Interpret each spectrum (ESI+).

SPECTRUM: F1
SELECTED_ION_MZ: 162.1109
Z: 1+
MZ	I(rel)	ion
58.064	26	C3H8N+ loss of C4H8O3
59.072	29
60.080	22	C3H10N+ loss of C4H6O3
88.039	6	C3H6NO2+ loss of C4H10O
100.075	37	C5H10NO+ loss of C2H6O2
103.062	14
118.085	100	C5H12NO2+ loss of C2H4O
119.089	5
162.111	44	precursor
Interpretation: Composition C7H16NO3+; not identified further. Observed at 58 s.

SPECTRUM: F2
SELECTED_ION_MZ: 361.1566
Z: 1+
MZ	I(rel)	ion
69.069	3	C5H9+
164.920	2
180.893	2
185.091	3	C8H13N2O3+ loss of C7H12O5
186.074	2
193.095	2
199.104	2
209.090	3	C10H13N2O3+ loss of C5H12O5
213.086	3	C9H13N2O4+ loss of C6H12O4
223.105	2	C11H15N2O3+ loss of C4H10O5
241.115	9
242.122	2	C8H20NO7+ loss of C7H5NO
243.132	7	C11H19N2O4+ loss of C4H6O4
244.102	10	C7H18NO8+ loss of C8H7N
245.087	8	C10H15NO6+•
255.095	5	C11H15N2O5+ loss of C4H10O3
257.110	5	C11H17N2O5+ loss of C4H8O3
258.117	7	C8H20NO8+ loss of C7H5N
259.122	3
271.090	3	C11H15N2O6+ loss of C4H10O2
284.134	4	C10H22NO8+ loss of C5H3N
297.107	3	C13H17N2O6+ loss of C2H8O2
299.156	3
301.101	3	C12H17N2O7+ loss of C3H8O
302.106	4
302.144	22
317.131	53	C13H21N2O7+ loss of C2H4O
318.133	9
323.079	2
325.002	2
328.125	4
346.133	3
361.157	100	precursor
Interpretation: C15H25N2O8+; most likely C15H24N2O8 as [M+H]+. No structure assigned. Observed at 70 s.
Chance of each structure for C15H24N2O8 [M+H]+: COC1=C(NC(C(=O)O)C(C)O)CC(O)(CO)CC1=NC=C(O)CO (in silico): 0.13; COC1=C(NCC(C)=O)CC(O)(CO)C(O)C1=NC(C(=O)O)C(C)O: 0.05; something else: 0.82

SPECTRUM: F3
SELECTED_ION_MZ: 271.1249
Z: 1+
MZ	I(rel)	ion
81.068	7
128.950	4
137.045	6
138.053	5
146.961	5
150.053	5
152.069	4
161.071	3
166.048	4
169.976	5
171.087	4
176.970	6
185.068	3
191.988	3
197.091	65	C9H13N2O3+ loss of C3H6O2
198.093	6
210.099	9	C10H14N2O3+•
211.107	5
212.114	26	C10H16N2O3+•
213.118	5
215.077	9
225.086	5	C10H13N2O4+ loss of C2H6O
230.065	3
235.107	4
241.080	76	C10H13N2O5+ loss of C2H6
242.084	11
253.118	4
256.104	48	C11H16N2O5+•
257.105	10
271.127	100	precursor
Interpretation: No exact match. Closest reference: Palythene, CC=CNC1=C(OC)C(=NCC(=O)O)CC(O)(CO)C1 ([M+H]+ 285.1445), shifted by -14.0157 (-CH2). Formula C12H18N2O5, [M+H]+. The scaffold is a hypothesis. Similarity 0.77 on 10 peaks. Observed at 72 s.

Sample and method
Organisms in the study include: Taonia atomaria, Dictyota dichotoma, Dictyota spiralis, Padina pavonica
MS platform: HR-LCMS q-Tof
Sample: material: brown alga thallus
Study: 4 seaweed surface and total metabolome Villefranche CMAPO project
MassIVE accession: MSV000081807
